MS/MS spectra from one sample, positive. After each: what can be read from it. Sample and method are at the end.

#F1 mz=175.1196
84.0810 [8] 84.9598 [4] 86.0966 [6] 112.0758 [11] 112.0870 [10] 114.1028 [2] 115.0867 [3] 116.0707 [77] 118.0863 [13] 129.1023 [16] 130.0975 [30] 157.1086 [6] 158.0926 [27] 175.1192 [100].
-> Fragment formulas: 158.0926 C6H12N3O2+, 130.0975 C5H12N3O+, 116.0707 C5H10NO2+. Ion formula C6H15N4O2+; adduct and structure open. Class: Carboxylic acids and derivatives. It comes off at 33 s.

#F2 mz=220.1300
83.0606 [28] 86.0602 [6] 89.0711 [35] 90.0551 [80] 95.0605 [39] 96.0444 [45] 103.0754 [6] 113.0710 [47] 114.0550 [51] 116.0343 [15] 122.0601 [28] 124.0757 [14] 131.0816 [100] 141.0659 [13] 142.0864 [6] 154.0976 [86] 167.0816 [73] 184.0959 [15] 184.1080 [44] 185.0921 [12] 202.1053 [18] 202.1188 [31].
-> Fragment formulas: 154.0976 C7H12N3O+, 131.0816 C5H11N2O2+, 90.0551 C3H8NO2+. C8H18N3O4+; most likely C8H17N3O4 as [M+H]+. No structure assigned. It comes off at 34 s.
Structure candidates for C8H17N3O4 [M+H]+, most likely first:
CC(N)C(=O)NC(CO)C(O)C(N)C=O 0.09
CC(N)C(=O)NC1COC(O)C(N)C1O 0.07
none of these 0.84

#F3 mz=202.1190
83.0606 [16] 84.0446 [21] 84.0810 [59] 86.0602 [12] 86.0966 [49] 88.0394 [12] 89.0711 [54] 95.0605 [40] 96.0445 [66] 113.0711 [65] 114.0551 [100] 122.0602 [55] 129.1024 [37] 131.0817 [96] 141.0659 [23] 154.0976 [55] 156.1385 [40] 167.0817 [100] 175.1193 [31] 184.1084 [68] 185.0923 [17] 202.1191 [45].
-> Peaks explained: 167.0817 C8H11N2O2+, 131.0817 C5H11N2O2+, 114.0551 C5H8NO2+. Best ion formula, uncertain: C8H16N3O3+. May be an in-source fragment of F2. It comes off at 36 s.

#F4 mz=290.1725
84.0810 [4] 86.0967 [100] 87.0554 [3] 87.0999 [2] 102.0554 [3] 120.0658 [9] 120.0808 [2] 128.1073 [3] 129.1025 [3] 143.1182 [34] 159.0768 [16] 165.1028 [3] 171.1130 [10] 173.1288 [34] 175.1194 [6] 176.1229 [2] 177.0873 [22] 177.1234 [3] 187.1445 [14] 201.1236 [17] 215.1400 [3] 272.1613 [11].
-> Main product ions: 177.0873 C6H13N2O4+, 173.1288 C8H17N2O2+, 143.1182 C7H15N2O+, 86.0967 C5H12N+. C12H24N3O5+; most likely C12H23N3O5 as [M+H]+. No structure assigned. Class: Polypeptides. It comes off at 41 s.
Structure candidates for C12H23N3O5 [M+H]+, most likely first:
Ile-Ser-Ala, CCC(C)C(N)C(=O)NC(CO)C(=O)NC(C)C(=O)O 0.46
Leu-Ser-Ala, CC(C)CC(N)C(=O)NC(CO)C(=O)NC(C)C(=O)O 0.09
none of these 0.45

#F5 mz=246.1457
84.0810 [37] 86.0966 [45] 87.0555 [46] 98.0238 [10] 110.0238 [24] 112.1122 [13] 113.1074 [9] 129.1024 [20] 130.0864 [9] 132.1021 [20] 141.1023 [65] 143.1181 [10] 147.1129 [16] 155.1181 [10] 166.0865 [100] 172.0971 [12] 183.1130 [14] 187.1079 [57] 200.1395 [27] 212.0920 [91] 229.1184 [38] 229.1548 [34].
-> Assigned ions: 187.1079 C8H15N2O3+, 166.0865 C9H12NO2+, 141.1023 C7H13N2O+, 87.0555 C3H7N2O+. Ion formula C10H20N3O4+; adduct and structure open. Class: Carboxylic acids and derivatives. It comes off at 42 s.

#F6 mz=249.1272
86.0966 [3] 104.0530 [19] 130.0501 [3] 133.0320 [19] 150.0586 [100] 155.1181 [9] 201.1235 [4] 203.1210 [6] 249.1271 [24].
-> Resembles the [M+H]+ spectrum of Met-C4:0 (CCCC(=O)NC(CCSC)C(=O)O, m/z 220.1002); the precursor differs by +CH3N. 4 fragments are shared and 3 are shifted. So [M+H]+ of C10H20N2O3S. The scaffold is a hypothesis. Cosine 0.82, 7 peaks. It comes off at 44 s.

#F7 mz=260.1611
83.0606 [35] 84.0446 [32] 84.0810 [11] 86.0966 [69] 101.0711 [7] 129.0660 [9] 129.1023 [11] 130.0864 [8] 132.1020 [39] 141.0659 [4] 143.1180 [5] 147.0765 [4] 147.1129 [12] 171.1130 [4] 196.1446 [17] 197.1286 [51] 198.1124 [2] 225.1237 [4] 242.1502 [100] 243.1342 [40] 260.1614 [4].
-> Fragments: 243.1342 C11H19N2O4+, 242.1502 C11H20N3O3+, 197.1286 C10H17N2O2+, 86.0966 C5H12N+. C11H22N3O4+; most likely C11H21N3O4 as [M+H]+. No structure assigned. Class: Carboxylic acids and derivatives. It comes off at 44 s.
Structure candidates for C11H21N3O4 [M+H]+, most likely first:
Gln-Ile, CCC(C)C(NC(=O)C(N)CCC(N)=O)C(=O)O 0.10
Gln-Leu, CC(C)CC(NC(=O)C(N)CCC(N)=O)C(=O)O 0.06
none of these 0.84

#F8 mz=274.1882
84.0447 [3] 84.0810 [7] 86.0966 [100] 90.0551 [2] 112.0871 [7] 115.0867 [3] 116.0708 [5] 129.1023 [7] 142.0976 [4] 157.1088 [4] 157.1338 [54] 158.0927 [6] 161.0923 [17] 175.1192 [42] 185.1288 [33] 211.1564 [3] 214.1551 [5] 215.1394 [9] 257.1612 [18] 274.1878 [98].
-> Fragment formulas: 257.1612 C11H21N4O3+, 185.1288 C9H17N2O2+, 175.1192 C6H15N4O2+, 161.0923 C6H13N2O3+, 157.1338 C8H17N2O+, 86.0966 C5H12N+. C11H24N5O3+; most likely C11H23N5O3 as [M+H]+. No structure assigned. Class: Carboxylic acids and derivatives. It comes off at 44 s.

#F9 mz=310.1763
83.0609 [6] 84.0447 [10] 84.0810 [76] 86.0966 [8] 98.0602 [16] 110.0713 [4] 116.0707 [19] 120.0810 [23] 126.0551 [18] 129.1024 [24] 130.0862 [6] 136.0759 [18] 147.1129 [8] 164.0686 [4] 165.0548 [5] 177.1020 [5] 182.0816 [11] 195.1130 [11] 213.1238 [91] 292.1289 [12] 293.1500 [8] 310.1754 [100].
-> C15H24N3O4+; most likely C15H23N3O4 as [M+H]+. No structure assigned. It comes off at 46 s.
Structure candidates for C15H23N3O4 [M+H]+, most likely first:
Pro-Pro-Pro, O=C(O)C1CCCN1C(=O)C1CCCN1C(=O)C1CCCN1 0.48
H-Lys-Tyr-OH, NCCCCC(N)C(=O)NC(Cc1ccc(O)cc1)C(=O)O 0.03
none of these 0.49

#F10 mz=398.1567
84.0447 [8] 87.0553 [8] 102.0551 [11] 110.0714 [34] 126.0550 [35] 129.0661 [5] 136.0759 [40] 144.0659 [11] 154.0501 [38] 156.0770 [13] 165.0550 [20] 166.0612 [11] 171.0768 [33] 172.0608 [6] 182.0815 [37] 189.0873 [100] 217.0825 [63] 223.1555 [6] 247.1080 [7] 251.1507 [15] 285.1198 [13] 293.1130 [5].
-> Assigned ions: 217.0825 C8H13N2O5+, 189.0873 C7H13N2O4+, 182.0815 C9H12NO3+, 154.0501 C7H8NO3+, 136.0759 C8H10NO+, 126.0550 C6H8NO2+. C17H24N3O8+; most likely C17H23N3O8 as [M+H]+. No structure assigned. It comes off at 48 s.
Structure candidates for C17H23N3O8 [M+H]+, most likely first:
Ser-Glu-Tyr, NC(CO)C(=O)NC(CCC(=O)O)C(=O)NC(Cc1ccc(O)cc1)C(=O)O 0.49
none of these 0.51

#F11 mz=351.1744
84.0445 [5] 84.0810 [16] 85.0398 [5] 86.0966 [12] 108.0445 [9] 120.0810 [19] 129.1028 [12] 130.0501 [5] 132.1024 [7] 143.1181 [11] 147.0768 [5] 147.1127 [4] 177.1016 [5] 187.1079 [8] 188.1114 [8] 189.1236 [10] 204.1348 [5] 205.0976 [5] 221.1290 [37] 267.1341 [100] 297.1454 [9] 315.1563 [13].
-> Fragment formulas: 267.1341 C13H19N2O4+, 221.1290 C12H17N2O2+. C14H27N2O8+; most likely C14H26N2O8 as [M+H]+. No structure assigned. Class: Carboxylic acids and derivatives. It comes off at 58 s.

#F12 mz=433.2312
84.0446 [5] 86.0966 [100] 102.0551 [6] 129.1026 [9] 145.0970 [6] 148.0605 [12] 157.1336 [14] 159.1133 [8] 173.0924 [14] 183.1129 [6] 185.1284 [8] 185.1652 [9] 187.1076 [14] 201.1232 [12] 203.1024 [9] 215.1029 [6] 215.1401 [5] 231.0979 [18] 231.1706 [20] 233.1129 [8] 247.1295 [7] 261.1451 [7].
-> Fragments: 231.1706 C11H23N2O3+, 86.0966 C5H12N+. C18H33N4O8+; most likely C18H32N4O8 as [M+H]+. No structure assigned. It comes off at 58 s.

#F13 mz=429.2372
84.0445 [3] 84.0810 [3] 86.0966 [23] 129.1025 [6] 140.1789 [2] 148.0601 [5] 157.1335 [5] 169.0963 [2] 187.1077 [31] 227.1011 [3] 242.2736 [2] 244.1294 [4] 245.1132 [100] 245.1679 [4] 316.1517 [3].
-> Main product ions: 245.1132 C10H17N2O5+, 187.1077 C8H15N2O3+, 157.1335 C8H17N2O+, 148.0601 C5H10NO4+, 129.1025 C6H13N2O+, 86.0966 C5H12N+. C19H33N4O7+; most likely C19H32N4O7 as [M+H]+. No structure assigned. Class: Polypeptides. It comes off at 58 s.
Structure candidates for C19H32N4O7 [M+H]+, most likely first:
CCC(C)C(NC(=O)C(C)N)C(=O)N1CCCC1C(=O)NC(CCC(=O)O)C(=O)O (in silico) 0.09
CC(C)CC(NC(=O)C(C)N)C(=O)N1CCCC1C(=O)NC(CCC(=O)O)C(=O)O (in silico) 0.04
none of these 0.87

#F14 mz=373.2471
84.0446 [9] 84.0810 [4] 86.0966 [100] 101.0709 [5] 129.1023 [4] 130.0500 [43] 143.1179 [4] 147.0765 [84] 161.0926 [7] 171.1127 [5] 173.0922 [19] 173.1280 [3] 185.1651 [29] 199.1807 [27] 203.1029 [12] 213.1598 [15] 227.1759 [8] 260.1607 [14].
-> Peaks explained: 147.0765 C5H11N2O3+, 130.0500 C5H8NO3+, 86.0966 C5H12N+. C17H33N4O5+; most likely C17H32N4O5 as [M+H]+. No structure assigned. It comes off at 80 s.

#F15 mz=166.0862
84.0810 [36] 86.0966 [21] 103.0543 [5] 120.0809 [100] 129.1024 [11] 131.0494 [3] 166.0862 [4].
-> Ion formula C9H12NO2+; adduct and structure open. Class: Carboxylic acids and derivatives. It comes off at 85 s.

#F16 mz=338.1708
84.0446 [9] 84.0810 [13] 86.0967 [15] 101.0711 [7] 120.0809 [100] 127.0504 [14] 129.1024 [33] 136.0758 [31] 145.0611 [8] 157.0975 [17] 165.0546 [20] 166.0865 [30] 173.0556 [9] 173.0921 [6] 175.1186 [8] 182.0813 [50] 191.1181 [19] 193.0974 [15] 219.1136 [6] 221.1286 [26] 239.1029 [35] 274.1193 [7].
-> Assigned ions: 239.1029 C11H15N2O4+, 182.0813 C9H12NO3+, 166.0865 C9H12NO2+, 136.0758 C8H10NO+, 129.1024 C6H13N2O+, 120.0809 C8H10N+. C16H24N3O5+; most likely C16H23N3O5 as [M+H]+. No structure assigned. It comes off at 89 s.

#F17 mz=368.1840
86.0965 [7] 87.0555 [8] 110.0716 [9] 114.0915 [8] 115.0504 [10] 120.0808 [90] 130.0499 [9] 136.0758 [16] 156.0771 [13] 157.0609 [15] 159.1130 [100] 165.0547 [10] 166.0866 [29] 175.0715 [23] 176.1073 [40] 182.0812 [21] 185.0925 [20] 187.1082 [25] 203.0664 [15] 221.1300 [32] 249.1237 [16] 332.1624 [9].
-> Main product ions: 176.1073 C11H14NO+, 166.0866 C9H12NO2+, 159.1130 C7H15N2O2+, 120.0808 C8H10N+. C17H26N3O6+; most likely C17H25N3O6 as [M+H]+. No structure assigned. It comes off at 90 s.

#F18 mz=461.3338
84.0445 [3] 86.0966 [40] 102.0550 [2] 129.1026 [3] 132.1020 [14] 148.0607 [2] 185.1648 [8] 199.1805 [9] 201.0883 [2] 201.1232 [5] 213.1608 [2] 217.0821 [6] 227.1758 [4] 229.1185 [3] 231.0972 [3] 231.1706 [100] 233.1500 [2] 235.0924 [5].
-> Main product ions: 231.1706 C11H23N2O3+, 217.0821 C8H13N2O5+, 199.1805 C11H23N2O+, 185.1648 C10H21N2O+, 132.1020 C6H14NO2+, 86.0966 C5H12N+. Ion formula C22H45N4O6+; adduct and structure open. Class: Carboxylic acids and derivatives. It comes off at 90 s.

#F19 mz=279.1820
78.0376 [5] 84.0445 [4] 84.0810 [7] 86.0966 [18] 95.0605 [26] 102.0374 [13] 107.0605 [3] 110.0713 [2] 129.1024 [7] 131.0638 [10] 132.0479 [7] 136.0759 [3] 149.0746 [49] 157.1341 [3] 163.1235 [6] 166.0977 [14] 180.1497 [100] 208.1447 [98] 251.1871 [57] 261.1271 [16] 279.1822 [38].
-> Ion formula C14H23N4O2+; adduct and structure open. Another ion of the same compound would help confirm this. It comes off at 94 s.

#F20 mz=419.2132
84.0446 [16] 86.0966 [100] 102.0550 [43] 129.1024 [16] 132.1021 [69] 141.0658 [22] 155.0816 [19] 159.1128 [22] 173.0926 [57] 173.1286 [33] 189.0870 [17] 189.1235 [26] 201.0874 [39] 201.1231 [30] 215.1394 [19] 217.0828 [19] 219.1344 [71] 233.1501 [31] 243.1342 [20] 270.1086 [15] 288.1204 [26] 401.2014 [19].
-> Fragments: 219.1344 C9H19N2O4+, 173.0926 C7H13N2O3+, 132.1021 C6H14NO2+, 86.0966 C5H12N+. C17H31N4O8+; most likely C17H30N4O8 as [M+H]+. No structure assigned. It comes off at 94 s.

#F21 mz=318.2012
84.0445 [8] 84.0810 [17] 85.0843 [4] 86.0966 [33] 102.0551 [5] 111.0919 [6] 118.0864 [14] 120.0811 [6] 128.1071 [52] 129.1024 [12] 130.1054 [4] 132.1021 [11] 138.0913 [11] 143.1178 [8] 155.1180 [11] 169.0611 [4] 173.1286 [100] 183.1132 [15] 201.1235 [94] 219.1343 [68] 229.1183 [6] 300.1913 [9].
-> Assigned ions: 201.1235 C9H17N2O3+, 173.1286 C8H17N2O2+. C14H28N3O5+; most likely C14H27N3O5 as [M+H]+. No structure assigned. It comes off at 96 s.
Structure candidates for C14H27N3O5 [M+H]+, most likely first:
Val-Thr-Val, CC(C)C(N)C(=O)NC(C(=O)NC(C(=O)O)C(C)C)C(C)O 0.24
none of these 0.76

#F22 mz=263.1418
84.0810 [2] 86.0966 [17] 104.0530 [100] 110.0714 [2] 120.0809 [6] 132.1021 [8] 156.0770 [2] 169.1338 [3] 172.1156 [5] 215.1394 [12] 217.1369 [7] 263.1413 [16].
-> Losses: CH4S (methanethiol) to 215.1394. Marker ions: 86.0966 leucine/isoleucine immonium. Level 3: C11H22N2O3S | [M+H]+ | Met-Leu or isomer | CSCCC(N)C(=O)NC(CC(C)C)C(=O)O. (Carboxylic acids and derivatives). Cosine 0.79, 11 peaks. It comes off at 107 s.

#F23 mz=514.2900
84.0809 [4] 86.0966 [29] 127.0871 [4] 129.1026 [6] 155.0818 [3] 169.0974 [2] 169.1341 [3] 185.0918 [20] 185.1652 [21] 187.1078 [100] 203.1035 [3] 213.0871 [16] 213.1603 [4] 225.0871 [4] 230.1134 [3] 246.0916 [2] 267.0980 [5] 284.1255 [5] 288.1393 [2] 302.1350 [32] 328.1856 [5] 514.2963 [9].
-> Fragment formulas: 302.1350 C12H20N3O6+, 187.1078 C8H15N2O3+, 185.1652 C10H21N2O+, 86.0966 C5H12N+. C23H40N5O8+; most likely C23H39N5O8 as [M+H]+. No structure assigned. Class: Polypeptides. It comes off at 109 s.

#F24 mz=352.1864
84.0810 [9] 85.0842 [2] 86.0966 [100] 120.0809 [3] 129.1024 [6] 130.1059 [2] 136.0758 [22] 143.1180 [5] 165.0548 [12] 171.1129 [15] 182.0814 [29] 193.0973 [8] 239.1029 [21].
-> Assigned ions: 239.1029 C11H15N2O4+, 182.0814 C9H12NO3+, 136.0758 C8H10NO+, 86.0966 C5H12N+. C17H26N3O5+; most likely C17H25N3O5 as [M+H]+. No structure assigned. Class: Polypeptides. It comes off at 112 s.
Structure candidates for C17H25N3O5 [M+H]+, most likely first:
Leu-Gly-Tyr, CC(C)CC(N)C(=O)NCC(=O)NC(Cc1ccc(O)cc1)C(=O)O 0.51
Ile-Gly-Tyr, CCC(C)C(N)C(=O)NCC(=O)NC(Cc1ccc(O)cc1)C(=O)O 0.07
Gly-Leu-Tyr, CC(C)CC(NC(=O)CN)C(=O)NC(Cc1ccc(O)cc1)C(=O)O 0.04
none of these 0.38

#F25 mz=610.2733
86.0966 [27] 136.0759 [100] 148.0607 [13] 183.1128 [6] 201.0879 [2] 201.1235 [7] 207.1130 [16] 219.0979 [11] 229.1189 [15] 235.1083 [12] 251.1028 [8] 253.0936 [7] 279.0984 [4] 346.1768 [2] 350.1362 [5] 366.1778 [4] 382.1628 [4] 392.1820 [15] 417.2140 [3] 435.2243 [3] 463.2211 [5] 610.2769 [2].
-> Main product ions: 136.0759 C8H10NO+, 86.0966 C5H12N+. C27H40N5O11+; most likely C27H39N5O11 as [M+H]+. No structure assigned. Class: Polypeptides. It comes off at 113 s.
Structure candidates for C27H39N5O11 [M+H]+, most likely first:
CC(C)CC(N)C(=O)NC(CC(=O)O)C(=O)NC(Cc1ccc(O)cc1)C(=O)NC(C)C(=O)NC(CCC(=O)O)C(=O)O (in silico) 0.09
CCC(C)C(N)C(=O)NC(CC(=O)O)C(=O)NC(Cc1ccc(O)cc1)C(=O)NC(C)C(=O)NC(CCC(=O)O)C(=O)O (in silico) 0.05
none of these 0.86

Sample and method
Source: Bacillus subtilis
MS platform: Q Exactive
Study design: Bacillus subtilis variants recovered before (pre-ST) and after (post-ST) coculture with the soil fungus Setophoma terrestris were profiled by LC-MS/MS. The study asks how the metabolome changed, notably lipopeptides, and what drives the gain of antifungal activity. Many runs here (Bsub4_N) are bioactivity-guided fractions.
Project: Bacillus-Fungus interaction IV
Accession: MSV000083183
